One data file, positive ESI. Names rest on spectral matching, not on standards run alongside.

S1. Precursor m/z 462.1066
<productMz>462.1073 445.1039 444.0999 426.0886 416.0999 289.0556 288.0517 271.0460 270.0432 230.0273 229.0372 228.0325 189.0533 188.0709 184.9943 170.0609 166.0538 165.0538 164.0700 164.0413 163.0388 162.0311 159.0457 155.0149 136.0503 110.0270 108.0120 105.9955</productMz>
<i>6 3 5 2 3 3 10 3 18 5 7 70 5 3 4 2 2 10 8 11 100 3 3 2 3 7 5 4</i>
<ion>"precursor" "" "" "" "" "" "" "" "C11H12NO5S+" "C12H8NO2S+" "" "C9H10NO4S+" "" "" "" "" "" "C9H9O3+" "C9H10NO2+" "" "C9H7O3+" "" "" "" "" "C2H8NO2S+" "C2H6NO2S+" ""</ion>
Identity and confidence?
Ion C18H24NO11S+, likely [M+H]+ of C18H23NO11S; structure open. Retention time: 3.9 min.

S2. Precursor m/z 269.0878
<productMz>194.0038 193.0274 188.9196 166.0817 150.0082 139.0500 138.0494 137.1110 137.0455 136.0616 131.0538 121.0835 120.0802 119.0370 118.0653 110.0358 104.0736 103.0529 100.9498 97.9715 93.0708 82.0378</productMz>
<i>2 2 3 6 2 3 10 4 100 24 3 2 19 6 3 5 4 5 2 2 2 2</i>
<ion>"" "" "" "" "" "" "" "" "C5H5N4O+" "" "" "" "" "" "" "C4H4N3O+" "" "" "" "" "" ""</ion>
What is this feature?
[M+H]+ of C10H12N4O5. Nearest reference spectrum Inosine, OCC1OC(n2cnc3c(O)ncnc32)C(O)C1O; the fit is partial, so an isomer is as likely. Retention time: 1.4 min.

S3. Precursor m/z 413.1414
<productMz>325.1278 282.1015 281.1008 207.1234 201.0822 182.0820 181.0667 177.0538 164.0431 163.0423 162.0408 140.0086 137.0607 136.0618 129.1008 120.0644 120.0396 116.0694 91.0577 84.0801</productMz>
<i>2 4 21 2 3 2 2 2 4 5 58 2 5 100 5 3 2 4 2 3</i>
<ion>"" "" "" "" "" "" "" "" "" "" "" "" "C8H9O2+" "" "" "" "" "" "" ""</ion>
What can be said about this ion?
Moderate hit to N6-Threonylcarbamoyladenosine, CC(O)C(NC(=O)Nc1ncnc2c1ncn2C1OC(CO)C(O)C1O)C(=O)O; C15H20N6O8 as [M+H]+. The formula is firmer than the structure. Retention time: 4.2 min.

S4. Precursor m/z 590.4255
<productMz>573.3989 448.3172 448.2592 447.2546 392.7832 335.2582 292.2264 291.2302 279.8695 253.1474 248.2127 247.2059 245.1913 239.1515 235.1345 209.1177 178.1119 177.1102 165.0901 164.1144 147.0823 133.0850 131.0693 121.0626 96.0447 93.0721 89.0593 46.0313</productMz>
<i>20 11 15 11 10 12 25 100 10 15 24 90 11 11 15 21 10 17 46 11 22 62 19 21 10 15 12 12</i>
<ion>"C31H57O9+ (NH3 lost)" "" "" "" "" "" "C18H30NO2+" "C19H31O2+" "" "C17H19NO+•" "C17H28O+•" "C17H27O+" "C17H25O+" "C13H21NO3+•" "C14H19O3+" "C12H17O3+" "" "" "C10H13O2+" "" "" "" "C6H11O3+" "" "" "" "" ""</ion>
What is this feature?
Ion formula C31H60NO9+; adduct and structure open. Retention time: 9.6 min.

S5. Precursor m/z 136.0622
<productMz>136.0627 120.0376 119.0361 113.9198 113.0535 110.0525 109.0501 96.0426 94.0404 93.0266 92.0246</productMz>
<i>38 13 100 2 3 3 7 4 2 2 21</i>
<ion>"precursor" "" "C5H3N4+ (NH3 lost)" "" "" "" "C4H5N4+ (HCN lost)" "" "" "" "C4H2N3+ (CH4N2 lost)"</ion>
What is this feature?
Ion formula C5H6N5+; adduct and structure open. Retention time: 1.1 min.

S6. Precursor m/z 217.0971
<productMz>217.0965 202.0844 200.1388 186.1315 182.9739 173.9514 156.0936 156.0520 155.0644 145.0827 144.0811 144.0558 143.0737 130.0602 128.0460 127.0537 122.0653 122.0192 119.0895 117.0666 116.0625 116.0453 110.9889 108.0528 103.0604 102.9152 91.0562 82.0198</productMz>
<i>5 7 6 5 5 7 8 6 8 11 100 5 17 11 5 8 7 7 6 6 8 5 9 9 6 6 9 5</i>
<ion>"precursor" "" "" "" "" "" "" "" "" "" "C10H10N+ (C2H3NO2 lost)" "" "C10H9N+•" "" "" "C10H7+ (C2H6N2O2 lost)" "" "" "" "C4H9N2O2+" "" "" "" "" "" "" "" ""</ion>
Best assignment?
Ion C12H13N2O2+, likely [M+H]+ of C12H12N2O2; structure open. Retention time: 4.1 min.
Possible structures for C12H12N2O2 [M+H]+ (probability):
N-[2-(1H-indol-3-yl)ethyl]-2-oxoacetamide, O=CC(=O)NCCc1c[nH]c2ccccc12: 14%
something else: 86%

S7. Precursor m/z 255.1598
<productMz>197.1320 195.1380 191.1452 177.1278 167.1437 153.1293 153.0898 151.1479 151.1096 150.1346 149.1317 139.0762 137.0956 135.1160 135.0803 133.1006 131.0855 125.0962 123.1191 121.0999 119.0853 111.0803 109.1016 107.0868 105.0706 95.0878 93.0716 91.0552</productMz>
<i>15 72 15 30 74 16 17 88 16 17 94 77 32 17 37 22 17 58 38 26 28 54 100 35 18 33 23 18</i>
<ion>"" "C12H19O2+ (C2H4O2 lost)" "" "C12H17O+ (C2H6O3 lost)" "C11H19O+ (C3H4O3 lost)" "" "" "C11H19+" "" "" "C11H17+" "C8H11O2+" "C9H13O+" "C10H15+" "C9H11O+" "C10H13+" "C10H11+" "C8H13O+" "" "" "C9H11+" "C7H11O+" "C8H13+" "C8H11+" "C8H9+" "" "" "C7H7+"</ion>
Annotation?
Ion formula C14H23O4+; adduct and structure open. Retention time: 7.2 min.

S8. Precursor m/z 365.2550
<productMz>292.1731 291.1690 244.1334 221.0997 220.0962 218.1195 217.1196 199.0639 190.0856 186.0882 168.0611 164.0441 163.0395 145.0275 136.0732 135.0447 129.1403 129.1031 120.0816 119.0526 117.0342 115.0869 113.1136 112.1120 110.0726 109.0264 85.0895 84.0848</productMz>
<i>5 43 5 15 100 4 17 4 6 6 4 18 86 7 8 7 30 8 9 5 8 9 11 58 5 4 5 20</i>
<ion>"" "C16H23N2O3+ (C3H10N2 lost)" "" "" "C12H14NO3+" "" "C12H15N3O+•" "" "C11H12NO2+" "C7H12N3O3+" "" "" "C9H7O3+" "" "" "C8H7O2+" "" "C6H13N2O+" "C8H10N+" "" "C8H5O+" "C5H11N2O+" "" "C7H14N+" "" "" "" ""</ion>
Identity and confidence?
Ion C19H33N4O3+, likely [M+H]+ of C19H32N4O3; structure open. Retention time: 4.2 min.
Possible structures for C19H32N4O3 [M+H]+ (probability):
COC(=O)c1ccc(C(=O)NCCCNCCCCNCCCN)cc1: 21%
NCCCNCCCCNCCCNC(=O)C=Cc1ccc(O)c(O)c1 (in silico): 15%
something else: 64%

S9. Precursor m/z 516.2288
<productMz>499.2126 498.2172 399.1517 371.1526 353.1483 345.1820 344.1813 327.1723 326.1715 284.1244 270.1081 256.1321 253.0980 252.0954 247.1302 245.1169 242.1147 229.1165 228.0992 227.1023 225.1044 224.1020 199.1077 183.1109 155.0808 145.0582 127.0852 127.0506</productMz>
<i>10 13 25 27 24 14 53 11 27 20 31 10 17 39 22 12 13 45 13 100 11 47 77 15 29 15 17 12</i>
<ion>"" "C21H32N5O9+ (H2O lost)" "C16H23N4O8+" "" "" "" "C15H26N3O6+" "" "C15H24N3O5+" "C12H18N3O5+" "C11H16N3O5+" "" "" "" "C10H19N2O5+" "C15H17O3+" "C10H16N3O4+" "C8H15N5O3+•" "" "C10H15N2O4+" "" "C10H14N3O3+" "C9H15N2O3+" "C7H13N5O+•" "C7H11N2O2+" "" "" "C5H7N2O2+"</ion>
What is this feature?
Ion C21H34N5O10+, likely [M+H]+ of C21H33N5O10; structure open. Retention time: 4.1 min.

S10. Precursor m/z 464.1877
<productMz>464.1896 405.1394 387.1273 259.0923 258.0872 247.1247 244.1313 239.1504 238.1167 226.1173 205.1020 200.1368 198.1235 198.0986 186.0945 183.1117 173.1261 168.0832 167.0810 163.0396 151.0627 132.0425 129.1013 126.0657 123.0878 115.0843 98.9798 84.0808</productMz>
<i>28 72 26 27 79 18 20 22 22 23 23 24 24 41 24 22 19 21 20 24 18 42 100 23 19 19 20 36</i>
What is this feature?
Unassigned. Retention time: 4.0 min.

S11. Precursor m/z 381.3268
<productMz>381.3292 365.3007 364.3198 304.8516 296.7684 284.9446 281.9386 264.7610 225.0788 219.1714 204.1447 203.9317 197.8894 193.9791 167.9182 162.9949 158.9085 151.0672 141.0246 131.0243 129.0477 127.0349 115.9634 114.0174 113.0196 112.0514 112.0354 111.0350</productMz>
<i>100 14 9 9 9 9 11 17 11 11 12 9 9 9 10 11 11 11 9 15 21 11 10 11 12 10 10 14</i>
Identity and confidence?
Unassigned. Retention time: 9.3 min.

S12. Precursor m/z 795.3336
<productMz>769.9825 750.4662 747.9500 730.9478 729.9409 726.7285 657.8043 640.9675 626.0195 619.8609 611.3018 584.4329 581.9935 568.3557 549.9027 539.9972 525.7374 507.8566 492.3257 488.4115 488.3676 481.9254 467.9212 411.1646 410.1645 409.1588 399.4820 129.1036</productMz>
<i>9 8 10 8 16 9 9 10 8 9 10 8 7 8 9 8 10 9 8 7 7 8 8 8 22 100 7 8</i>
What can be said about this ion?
Ion C44H52NaO12+, likely [2M+Na]+ of C22H26O6; structure open. Another ion of the same compound would help confirm this. Retention time: 7.5 min.

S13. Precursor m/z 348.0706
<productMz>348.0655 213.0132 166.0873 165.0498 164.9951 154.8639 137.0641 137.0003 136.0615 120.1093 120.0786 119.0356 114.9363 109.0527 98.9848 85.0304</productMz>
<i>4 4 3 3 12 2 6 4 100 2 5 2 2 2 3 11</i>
<ion>"" "" "" "" "" "" "" "" "" "" "" "C5H3N4+" "" "" "" ""</ion>
What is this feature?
C10H14N5O7P, [M+H]+: 3'-AMP or an isomer (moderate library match). Nc1ncnc2c1ncn2C1OC(CO)C(OP(=O)(O)O)C1O. Retention time: 1.3 min.

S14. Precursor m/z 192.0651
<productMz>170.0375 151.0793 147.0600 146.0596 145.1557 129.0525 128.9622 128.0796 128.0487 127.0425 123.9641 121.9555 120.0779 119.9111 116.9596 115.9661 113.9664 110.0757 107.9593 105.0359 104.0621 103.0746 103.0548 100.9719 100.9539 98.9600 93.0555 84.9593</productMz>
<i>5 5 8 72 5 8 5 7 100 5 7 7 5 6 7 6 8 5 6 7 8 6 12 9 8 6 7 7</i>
<ion>"" "" "" "C9H8NO+ (CH2O2 lost)" "" "" "" "" "C9H6N+ (CH2O2 + H2O lost)" "" "" "" "" "" "" "" "" "" "" "" "" "" "C8H7+ (C2H3NO3 lost)" "" "" "" "" ""</ion>
Annotation?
Ion C10H10NO3+, likely [M+H]+ of C10H9NO3; structure open. Retention time: 3.4 min.
Possible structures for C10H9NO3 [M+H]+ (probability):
(2-oxo-2,3-dihydro-1H-indol-3-yl)acetic acid, O=C(O)CC1C(O)=Nc2ccccc21: 10%
something else: 90%

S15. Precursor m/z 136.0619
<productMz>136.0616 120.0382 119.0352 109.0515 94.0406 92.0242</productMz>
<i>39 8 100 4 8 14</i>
<ion>"precursor" "" "C5H3N4+ (NH3 lost)" "C4H5N4+ (HCN lost)" "C4H4N3+ (CH2N2 lost)" "C4H2N3+ (CH4N2 lost)"</ion>
What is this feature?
Ion formula C5H6N5+; adduct and structure open. Retention time: 0.4 min.

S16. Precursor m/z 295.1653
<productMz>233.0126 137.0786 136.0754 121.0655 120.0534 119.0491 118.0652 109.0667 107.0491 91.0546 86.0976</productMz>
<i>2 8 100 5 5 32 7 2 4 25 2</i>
<ion>"" "" "C8H10NO+" "C8H9O+" "" "C8H7O+" "" "" "" "C7H7+" "C5H12N+"</ion>
Identity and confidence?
Level 3: C15H22N2O4 | [M+H]+ | H-Tyr-Leu-OH or isomer | CC(C)CC(NC(=O)C(N)Cc1ccc(O)cc1)C(=O)O The spectrum does not separate it from H-Tyr-Ile-OH (CCC(C)C(NC(=O)C(N)Cc1ccc(O)cc1)C(=O)O). Retention time: 4.3 min.

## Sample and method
Sample origin: Solanum tuberosum
MS platform: maXis Impact
Run details: method: C18 reversed-phase, positive polarity, maXis Impact; material: potato tuber; flesh color: White; strain: Atlantic; treatment: raw (unprocessed)
Title: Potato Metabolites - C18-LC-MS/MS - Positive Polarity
